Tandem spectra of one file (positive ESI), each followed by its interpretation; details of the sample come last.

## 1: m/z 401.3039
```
81.070: 0.27 C6H9+
83.086: 0.11 C6H11+
93.070: 0.15 C7H9+
95.086: 0.22 C7H11+
97.101: 0.12 C7H13+
107.086: 0.21 C8H11+
109.101: 0.19 C8H13+
119.086: 0.13 C9H11+
121.101: 0.16
131.086: 0.11 C10H11+
133.101: 0.19
135.117: 0.16 C10H15+
147.117: 0.12 C11H15+
149.132: 0.11 C11H17+
157.101: 0.14 C12H13+
159.116: 0.15 C12H15+
175.111: 0.11 C12H15O+
175.149: 0.11 C13H19+
187.148: 0.10 C14H19+
365.286: 0.11
383.297: 0.22
401.307: 1.00 C26H41O3+ precursor
```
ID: Composition C26H41O3+; not identified further. RT = 355 s

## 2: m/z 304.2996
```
91.054: 0.68 C7H7+
95.085: 0.03 C7H11+
212.237: 0.36 C14H30N+ (loss of C7H8)
304.300: 1.00 C21H38N+ precursor
```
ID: Benzododecinium, CCCCCCCCCCCC[N+](C)(C)Cc1ccccc1 or a close isomer (C21H38N, [M]+). Likely class: Benzene and substituted derivatives. RT = 356 s.
Possible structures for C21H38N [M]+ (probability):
- Benzododecinium, CCCCCCCCCCCC[N+](C)(C)Cc1ccccc1 97%
- something else 3%

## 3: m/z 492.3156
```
79.054: 0.11 C6H7+
83.086: 0.71 C6H11+
93.070: 0.17 C7H9+
95.086: 0.10 C7H11+
97.101: 0.51 C7H13+
107.085: 0.27 C8H11+
111.080: 0.54 C7H11O+
125.096: 1.00
135.080: 0.24
139.075: 0.41 C8H11O2+
153.091: 0.22 C9H13O2+
157.086: 0.52 C8H13O3+
171.102: 0.18 C9H15O3+
175.096: 0.35 C8H15O4+
189.112: 0.46 C9H17O4+
203.127: 0.41 C10H19O4+
213.112: 0.41 C11H17O4+
217.143: 0.47 C11H21O4+
227.128: 0.50 C12H19O4+
259.154: 0.86 C13H23O5+
273.169: 0.90 C14H25O5+
457.279: 0.80 C24H41O8+ (loss of H2O + NH3)
```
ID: Ion C24H46NO9+, likely [M+NH4]+ of C24H42O9; structure open. RT = 354 s

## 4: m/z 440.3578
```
85.101: 0.22 C6H13+
89.060: 1.00 C4H9O2+
95.085: 0.06 C7H11+
133.086: 0.49
177.112: 0.13 C8H17O4+
229.216: 0.04 C14H29O2+
283.175: 0.20 C12H27O7+ (loss of C10H23N)
387.291: 0.04
423.332: 0.16 C22H47O7+ (loss of NH3)
440.352: 0.04
```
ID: Ion C22H50NO7+, likely [M+NH4]+ of C22H46O7; structure open. Likely class: Organooxygen compounds. RT = 352 s.
Possible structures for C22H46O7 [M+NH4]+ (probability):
- CCCCCCCCCCOCCOCCOCCOCCOCCOCCO 45%
- CC(C)CCCCCCCOCCOCCOCCOCCOCCOCCO 6%
- something else 49%

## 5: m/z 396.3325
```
81.070: 0.05 C6H9+
85.101: 0.23 C6H13+
89.060: 1.00 C4H9O2+
93.070: 0.04 C7H9+
95.086: 0.05 C7H11+
133.086: 0.60
151.096: 0.05 C6H15O4+
177.112: 0.09 C8H17O4+
195.122: 0.05 C8H19O5+
239.149: 0.35 C10H23O6+ (loss of C10H23N)
361.274: 0.05
379.305: 0.19 C20H43O6+ (loss of NH3)
```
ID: Ion C20H46NO6+, likely [M+NH4]+ of C20H42O6; structure open. Likely class: Organooxygen compounds. RT = 353 s.
Possible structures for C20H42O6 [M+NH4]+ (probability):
- 2-[2-[2-[2-(2-decoxyethoxy)ethoxy]ethoxy]ethoxy]ethanol, CCCCCCCCCCOCCOCCOCCOCCOCCO 52%
- CCCCC(C)CCCCOCCOCCOCCOCCOCCO 6%
- CCCCCCC(C)CCOCCOCCOCCOCCOCCO 5%
- CC(C)CCCCCCCOCCOCCOCCOCCOCCO 4%
- CCCCCC(C)CCCOCCOCCOCCOCCOCCO 4%
- something else 29%

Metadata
Organism listed for the study: Homo sapiens
Mass spectrometer: Q Exactive
Setting: house
Extract: ethanol
Material: surface swab
Dataset: Homechem LCMS data
Repository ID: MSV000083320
